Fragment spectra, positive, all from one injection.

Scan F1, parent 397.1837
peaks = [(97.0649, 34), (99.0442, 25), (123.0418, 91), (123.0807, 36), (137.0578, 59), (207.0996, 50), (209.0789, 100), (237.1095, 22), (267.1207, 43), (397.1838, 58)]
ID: Likely formula C18H30O8 ([M+Na]+, ion C18H30NaO8+). Estimated probability 0.92. RT = 3.5 min.
Peak formulas, by exact mass: 97.0649 C6H9O+ | 99.0442 C5H7O2+ | 123.0418 C5H8NaO2+ | 137.0578 C6H10NaO2+ | 207.0996 C10H16NaO3+ | 209.0789 C9H14NaO4+ | 237.1095 C11H18NaO4+ | 267.1207 C12H20NaO5+ | 397.1838 C18H30NaO8+ precursor

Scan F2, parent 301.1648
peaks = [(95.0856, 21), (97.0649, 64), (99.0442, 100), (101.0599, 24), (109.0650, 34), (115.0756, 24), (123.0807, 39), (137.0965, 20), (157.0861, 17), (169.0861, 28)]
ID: Composition C15H25O6+; not identified further. Estimated probability 0.92. RT = 3.6 min.
Peak formulas, by exact mass: 95.0856 C7H11+ | 97.0649 C6H9O+ | 99.0442 C5H7O2+ | 101.0599 C5H9O2+ | 109.0650 C7H9O+ | 115.0756 C6H11O2+ | 157.0861 C8H13O3+ | 169.0861 C9H13O3+

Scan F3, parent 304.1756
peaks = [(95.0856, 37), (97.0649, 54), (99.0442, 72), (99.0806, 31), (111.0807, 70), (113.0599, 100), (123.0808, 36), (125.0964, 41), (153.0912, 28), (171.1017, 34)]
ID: Likely formula C14H22O6 ([M+NH4]+, ion C14H26NO6+). Estimated probability 0.91. RT = 3.7 min.
Peak formulas, by exact mass: 95.0856 C7H11+ | 97.0649 C6H9O+ | 99.0442 C5H7O2+ | 99.0806 C6H11O+ | 111.0807 C7H11O+ | 113.0599 C6H9O2+ | 125.0964 C8H13O+ | 153.0912 C9H13O2+ | 171.1017 C9H15O3+

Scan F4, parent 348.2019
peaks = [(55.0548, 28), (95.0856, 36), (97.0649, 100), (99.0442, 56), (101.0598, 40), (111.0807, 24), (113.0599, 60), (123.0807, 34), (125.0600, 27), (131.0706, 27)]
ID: Composition C16H30NO7+; not identified further. Estimated probability 0.96. RT = 3.5 min.
Peak formulas, by exact mass: 55.0548 C4H7+ | 95.0856 C7H11+ | 97.0649 C6H9O+ | 99.0442 C5H7O2+ | 101.0598 C5H9O2+ | 111.0807 C7H11O+ | 113.0599 C6H9O2+ | 125.0600 C7H9O2+ | 131.0706 C6H11O3+

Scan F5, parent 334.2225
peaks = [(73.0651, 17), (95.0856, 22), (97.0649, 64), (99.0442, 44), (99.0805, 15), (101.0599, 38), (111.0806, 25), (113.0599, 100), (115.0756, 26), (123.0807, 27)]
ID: Likely formula C16H28O6 ([M+NH4]+, ion C16H32NO6+). Estimated probability 0.95. RT = 3.5 min.
Peak formulas, by exact mass: 73.0651 C4H9O+ | 95.0856 C7H11+ | 97.0649 C6H9O+ | 99.0442 C5H7O2+ | 99.0805 C6H11O+ | 101.0599 C5H9O2+ | 111.0806 C7H11O+ | 113.0599 C6H9O2+ | 115.0756 C6H11O2+

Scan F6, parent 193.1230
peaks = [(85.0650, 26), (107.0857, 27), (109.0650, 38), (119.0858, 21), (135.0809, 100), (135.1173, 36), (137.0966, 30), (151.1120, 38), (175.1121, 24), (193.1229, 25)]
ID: Composition C12H17O2+; not identified further. Estimated probability 1.00. RT = 3.4 min.
Peak formulas, by exact mass: 85.0650 C5H9O+ | 107.0857 C8H11+ | 109.0650 C7H9O+ | 119.0858 C9H11+ | 135.0809 C9H11O+ | 135.1173 C10H15+ | 151.1120 C10H15O+ | 175.1121 C12H15O+ | 193.1229 C12H17O2+ precursor

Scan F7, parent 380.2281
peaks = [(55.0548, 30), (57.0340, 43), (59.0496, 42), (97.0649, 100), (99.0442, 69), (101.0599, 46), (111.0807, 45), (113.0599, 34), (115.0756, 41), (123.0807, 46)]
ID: Likely formula C17H30O8 ([M+NH4]+, ion C17H34NO8+). Estimated probability 0.96. RT = 3.4 min.
Peak formulas, by exact mass: 55.0548 C4H7+ | 57.0340 C3H5O+ | 59.0496 C3H7O+ | 97.0649 C6H9O+ | 99.0442 C5H7O2+ | 101.0599 C5H9O2+ | 111.0807 C7H11O+ | 113.0599 C6H9O2+ | 115.0756 C6H11O2+

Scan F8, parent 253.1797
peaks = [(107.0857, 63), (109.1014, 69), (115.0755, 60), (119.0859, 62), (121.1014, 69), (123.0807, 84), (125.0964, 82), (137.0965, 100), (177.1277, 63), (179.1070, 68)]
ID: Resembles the [M+H]+ spectrum of b-Caryophyllene oxide (C=C1CCC2OC2(C)CCC2C1CC2(C)C, m/z 221.1900); the precursor differs by +O2. Likely C15H24O3, observed as [M+H]+. The link is tentative. RT = 3.6 min.
Peak formulas, by exact mass: 107.0857 C8H11+ | 109.1014 C8H13+ | 115.0755 C6H11O2+ | 119.0859 C9H11+ | 125.0964 C8H13O+ | 179.1070 C11H15O2+

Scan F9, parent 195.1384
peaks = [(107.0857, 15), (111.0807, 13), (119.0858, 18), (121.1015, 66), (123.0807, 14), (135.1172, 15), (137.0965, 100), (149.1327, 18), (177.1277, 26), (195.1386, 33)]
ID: Composition C12H19O2+; not identified further. Estimated probability 1.00. RT = 3.6 min.
Peak formulas, by exact mass: 107.0857 C8H11+ | 111.0807 C7H11O+ | 119.0858 C9H11+ | 135.1172 C10H15+ | 149.1327 C11H17+ | 177.1277 C12H17O+ | 195.1386 C12H19O2+ precursor

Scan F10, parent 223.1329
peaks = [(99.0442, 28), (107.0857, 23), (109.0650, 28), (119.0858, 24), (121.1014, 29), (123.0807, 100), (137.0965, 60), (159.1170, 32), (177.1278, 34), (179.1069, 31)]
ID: Composition C13H19O3+; not identified further. Estimated probability 0.99. RT = 3.5 min.
Peak formulas, by exact mass: 99.0442 C5H7O2+ | 107.0857 C8H11+ | 109.0650 C7H9O+ | 119.0858 C9H11+ | 159.1170 C12H15+ | 177.1278 C12H17O+ | 179.1069 C11H15O2+

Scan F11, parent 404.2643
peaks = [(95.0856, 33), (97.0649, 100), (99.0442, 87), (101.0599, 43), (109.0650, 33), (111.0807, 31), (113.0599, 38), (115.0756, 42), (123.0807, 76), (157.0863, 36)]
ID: Composition C20H38NO7+; not identified further. Estimated probability 0.97. RT = 3.7 min.
Peak formulas, by exact mass: 95.0856 C7H11+ | 97.0649 C6H9O+ | 99.0442 C5H7O2+ | 101.0599 C5H9O2+ | 109.0650 C7H9O+ | 111.0807 C7H11O+ | 113.0599 C6H9O2+ | 115.0756 C6H11O2+ | 157.0863 C8H13O3+

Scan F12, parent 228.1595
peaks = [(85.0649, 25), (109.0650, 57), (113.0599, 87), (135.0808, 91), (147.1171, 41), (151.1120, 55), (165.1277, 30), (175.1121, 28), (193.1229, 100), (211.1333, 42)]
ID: Composition C12H22NO3+; not identified further. Estimated probability 1.00. RT = 3.4 min.
Peak formulas, by exact mass: 85.0649 C5H9O+ | 109.0650 C7H9O+ | 113.0599 C6H9O2+ | 135.0808 C9H11O+ | 147.1171 C11H15+ | 151.1120 C10H15O+ | 165.1277 C11H17O+ | 175.1121 C12H15O+ | 193.1229 C12H17O2+ | 211.1333 C12H19O3+

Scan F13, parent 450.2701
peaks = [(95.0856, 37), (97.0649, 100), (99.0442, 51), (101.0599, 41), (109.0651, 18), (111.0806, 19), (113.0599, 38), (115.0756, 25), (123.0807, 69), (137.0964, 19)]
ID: Likely formula C21H36O9 ([M+NH4]+, ion C21H40NO9+). Estimated probability 0.97. RT = 3.5 min.
Peak formulas, by exact mass: 95.0856 C7H11+ | 97.0649 C6H9O+ | 99.0442 C5H7O2+ | 101.0599 C5H9O2+ | 109.0651 C7H9O+ | 111.0806 C7H11O+ | 113.0599 C6H9O2+ | 115.0756 C6H11O2+

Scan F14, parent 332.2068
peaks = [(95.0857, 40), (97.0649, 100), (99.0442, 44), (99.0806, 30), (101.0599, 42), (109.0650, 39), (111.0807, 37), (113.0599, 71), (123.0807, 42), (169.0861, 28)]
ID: Composition C16H30NO6+; not identified further. Estimated probability 0.97. RT = 3.6 min.
Peak formulas, by exact mass: 95.0857 C7H11+ | 97.0649 C6H9O+ | 99.0442 C5H7O2+ | 99.0806 C6H11O+ | 101.0599 C5H9O2+ | 109.0650 C7H9O+ | 111.0807 C7H11O+ | 113.0599 C6H9O2+ | 169.0861 C9H13O3+

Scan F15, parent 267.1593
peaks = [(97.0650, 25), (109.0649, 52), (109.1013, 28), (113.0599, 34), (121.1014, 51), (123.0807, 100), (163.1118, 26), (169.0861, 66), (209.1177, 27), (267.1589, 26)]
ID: Composition C15H23O4+; not identified further. Estimated probability 1.00. RT = 3.6 min.
Peak formulas, by exact mass: 97.0650 C6H9O+ | 109.0649 C7H9O+ | 109.1013 C8H13+ | 113.0599 C6H9O2+ | 163.1118 C11H15O+ | 169.0861 C9H13O3+ | 209.1177 C12H17O3+ | 267.1589 C15H23O4+ precursor

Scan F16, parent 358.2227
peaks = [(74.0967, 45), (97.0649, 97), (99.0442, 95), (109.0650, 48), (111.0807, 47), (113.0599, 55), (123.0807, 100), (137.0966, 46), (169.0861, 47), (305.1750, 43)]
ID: Best ion formula, uncertain: C18H32NO6+. Estimated probability 0.89. RT = 3.6 min.
Peak formulas, by exact mass: 97.0649 C6H9O+ | 99.0442 C5H7O2+ | 109.0650 C7H9O+ | 111.0807 C7H11O+ | 113.0599 C6H9O2+ | 169.0861 C9H13O3+ | 305.1750 C18H25O4+

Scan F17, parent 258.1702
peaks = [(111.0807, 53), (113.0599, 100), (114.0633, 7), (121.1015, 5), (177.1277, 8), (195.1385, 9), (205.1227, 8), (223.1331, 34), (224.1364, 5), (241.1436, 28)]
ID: Composition C13H24NO4+; not identified further. Estimated probability 1.00. RT = 3.4 min.
Peak formulas, by exact mass: 111.0807 C7H11O+ | 113.0599 C6H9O2+ | 177.1277 C12H17O+ | 195.1385 C12H19O2+ | 205.1227 C13H17O2+ | 223.1331 C13H19O3+ | 241.1436 C13H21O4+

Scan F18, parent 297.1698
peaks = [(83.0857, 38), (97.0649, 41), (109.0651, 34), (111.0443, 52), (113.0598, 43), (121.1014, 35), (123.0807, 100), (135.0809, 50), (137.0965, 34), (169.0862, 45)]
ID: Composition C16H25O5+; not identified further. Estimated probability 0.99. RT = 3.6 min.
Peak formulas, by exact mass: 83.0857 C6H11+ | 97.0649 C6H9O+ | 109.0651 C7H9O+ | 111.0443 C6H7O2+ | 113.0598 C6H9O2+ | 135.0809 C9H11O+ | 169.0862 C9H13O3+

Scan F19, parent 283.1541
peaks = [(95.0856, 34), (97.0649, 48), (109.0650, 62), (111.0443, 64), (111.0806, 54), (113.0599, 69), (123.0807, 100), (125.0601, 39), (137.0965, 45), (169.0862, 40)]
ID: Composition C15H23O5+; not identified further. Estimated probability 0.99. RT = 3.6 min.
Peak formulas, by exact mass: 95.0856 C7H11+ | 97.0649 C6H9O+ | 109.0650 C7H9O+ | 111.0443 C6H7O2+ | 111.0806 C7H11O+ | 113.0599 C6H9O2+ | 125.0601 C7H9O2+ | 169.0862 C9H13O3+

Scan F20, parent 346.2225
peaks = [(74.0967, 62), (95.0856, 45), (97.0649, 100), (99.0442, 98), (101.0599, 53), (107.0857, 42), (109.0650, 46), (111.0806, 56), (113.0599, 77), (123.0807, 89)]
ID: Composition C17H32NO6+; not identified further. Estimated probability 0.96. RT = 3.6 min.
Peak formulas, by exact mass: 95.0856 C7H11+ | 97.0649 C6H9O+ | 99.0442 C5H7O2+ | 101.0599 C5H9O2+ | 107.0857 C8H11+ | 109.0650 C7H9O+ | 111.0806 C7H11O+ | 113.0599 C6H9O2+

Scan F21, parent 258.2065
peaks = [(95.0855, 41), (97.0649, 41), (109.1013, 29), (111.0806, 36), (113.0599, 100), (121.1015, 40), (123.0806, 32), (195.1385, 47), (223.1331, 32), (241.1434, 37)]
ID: Likely formula C14H24O3 ([M+NH4]+, ion C14H28NO3+). Estimated probability 0.90. RT = 3.6 min.
Peak formulas, by exact mass: 95.0855 C7H11+ | 97.0649 C6H9O+ | 109.1013 C8H13+ | 111.0806 C7H11O+ | 113.0599 C6H9O2+ | 195.1385 C12H19O2+

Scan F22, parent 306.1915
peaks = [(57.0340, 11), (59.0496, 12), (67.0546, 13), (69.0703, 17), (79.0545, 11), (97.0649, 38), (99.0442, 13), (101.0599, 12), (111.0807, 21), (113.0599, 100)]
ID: Likely formula C14H24O6 ([M+NH4]+, ion C14H28NO6+). Estimated probability 0.97. RT = 3.4 min.
Peak formulas, by exact mass: 57.0340 C3H5O+ | 59.0496 C3H7O+ | 67.0546 C5H7+ | 69.0703 C5H9+ | 79.0545 C6H7+ | 97.0649 C6H9O+ | 99.0442 C5H7O2+ | 101.0599 C5H9O2+ | 111.0807 C7H11O+ | 113.0599 C6H9O2+

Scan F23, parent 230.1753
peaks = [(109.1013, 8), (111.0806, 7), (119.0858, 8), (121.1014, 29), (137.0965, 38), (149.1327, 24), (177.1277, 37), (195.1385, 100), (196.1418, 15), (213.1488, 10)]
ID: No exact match. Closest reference: 2-((1S)-1-Hydroxypentyl)-4-methoxy-2,3-dihydropyran-6-one, CCCCC(O)C1CC(OC)=CC(=O)O1 ([M+NH4]+ 232.1543), shifted by -1.9793 (+CH2 -O). So [M+NH4]+ of C12H20O3. Treat the relationship as a lead only. RT = 3.6 min.
Peak formulas, by exact mass: 109.1013 C8H13+ | 111.0806 C7H11O+ | 119.0858 C9H11+ | 149.1327 C11H17+ | 177.1277 C12H17O+ | 195.1385 C12H19O2+ | 213.1488 C12H21O3+

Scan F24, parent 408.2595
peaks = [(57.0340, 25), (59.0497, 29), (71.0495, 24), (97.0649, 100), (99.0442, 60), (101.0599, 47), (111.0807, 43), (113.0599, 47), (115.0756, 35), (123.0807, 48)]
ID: Likely formula C19H34O8 ([M+NH4]+, ion C19H38NO8+). Estimated probability 0.96. RT = 3.4 min.
Peak formulas, by exact mass: 57.0340 C3H5O+ | 59.0497 C3H7O+ | 71.0495 C4H7O+ | 97.0649 C6H9O+ | 99.0442 C5H7O2+ | 101.0599 C5H9O2+ | 111.0807 C7H11O+ | 113.0599 C6H9O2+ | 115.0756 C6H11O2+

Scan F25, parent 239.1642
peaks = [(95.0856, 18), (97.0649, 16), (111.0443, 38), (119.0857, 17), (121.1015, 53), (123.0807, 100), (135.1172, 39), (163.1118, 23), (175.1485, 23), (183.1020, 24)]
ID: Likely formula C14H22O3 ([M+H]+, ion C14H23O3+). Estimated probability 0.81. RT = 3.7 min.
Peak formulas, by exact mass: 95.0856 C7H11+ | 97.0649 C6H9O+ | 111.0443 C6H7O2+ | 119.0857 C9H11+ | 135.1172 C10H15+ | 163.1118 C11H15O+ | 175.1485 C13H19+ | 183.1020 C10H15O3+

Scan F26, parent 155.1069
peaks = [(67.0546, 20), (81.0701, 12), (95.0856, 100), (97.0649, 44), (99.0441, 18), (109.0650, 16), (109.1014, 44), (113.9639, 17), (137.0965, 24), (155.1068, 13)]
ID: Composition C9H15O2+; not identified further. Estimated probability 1.00. RT = 3.5 min.
Peak formulas, by exact mass: 67.0546 C5H7+ | 81.0701 C6H9+ | 95.0856 C7H11+ | 97.0649 C6H9O+ | 99.0441 C5H7O2+ | 109.0650 C7H9O+ | 109.1014 C8H13+ | 155.1068 C9H15O2+ precursor

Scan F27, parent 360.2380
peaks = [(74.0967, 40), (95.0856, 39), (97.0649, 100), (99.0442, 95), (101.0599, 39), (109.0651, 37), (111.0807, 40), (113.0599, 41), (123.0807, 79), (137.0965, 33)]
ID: Composition C18H34NO6+; not identified further. Estimated probability 0.93. RT = 3.4 min.
Peak formulas, by exact mass: 95.0856 C7H11+ | 97.0649 C6H9O+ | 99.0442 C5H7O2+ | 101.0599 C5H9O2+ | 109.0651 C7H9O+ | 111.0807 C7H11O+ | 113.0599 C6H9O2+

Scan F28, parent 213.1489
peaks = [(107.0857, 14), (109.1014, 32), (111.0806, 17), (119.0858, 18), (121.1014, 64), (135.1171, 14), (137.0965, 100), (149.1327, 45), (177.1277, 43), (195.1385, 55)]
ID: Likely formula C12H20O3 ([M+H]+, ion C12H21O3+). Estimated probability 0.93. RT = 3.6 min.
Peak formulas, by exact mass: 107.0857 C8H11+ | 109.1014 C8H13+ | 111.0806 C7H11O+ | 119.0858 C9H11+ | 135.1171 C10H15+ | 149.1327 C11H17+ | 177.1277 C12H17O+ | 195.1385 C12H19O2+

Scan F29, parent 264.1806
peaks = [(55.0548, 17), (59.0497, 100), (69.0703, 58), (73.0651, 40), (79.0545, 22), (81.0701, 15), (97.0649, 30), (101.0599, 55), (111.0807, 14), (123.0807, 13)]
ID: Likely formula C12H22O5 ([M+NH4]+, ion C12H26NO5+). Estimated probability 0.98. RT = 3.5 min.
Peak formulas, by exact mass: 55.0548 C4H7+ | 59.0497 C3H7O+ | 69.0703 C5H9+ | 73.0651 C4H9O+ | 79.0545 C6H7+ | 81.0701 C6H9+ | 97.0649 C6H9O+ | 101.0599 C5H9O2+ | 111.0807 C7H11O+

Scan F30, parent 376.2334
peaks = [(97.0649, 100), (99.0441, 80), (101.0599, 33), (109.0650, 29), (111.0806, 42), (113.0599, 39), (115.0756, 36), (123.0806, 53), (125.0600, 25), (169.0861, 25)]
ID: Composition C18H34NO7+; not identified further. Estimated probability 0.98. RT = 3.6 min.
Peak formulas, by exact mass: 97.0649 C6H9O+ | 99.0441 C5H7O2+ | 101.0599 C5H9O2+ | 109.0650 C7H9O+ | 111.0806 C7H11O+ | 113.0599 C6H9O2+ | 115.0756 C6H11O2+ | 125.0600 C7H9O2+ | 169.0861 C9H13O3+

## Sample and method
Organism or sample type: Mus musculus
Instrument: Q Exactive
Study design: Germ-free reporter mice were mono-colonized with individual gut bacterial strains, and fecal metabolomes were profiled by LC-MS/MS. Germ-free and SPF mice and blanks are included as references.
Material: feces
Study: Mono-Colonized GF Reporter Mice
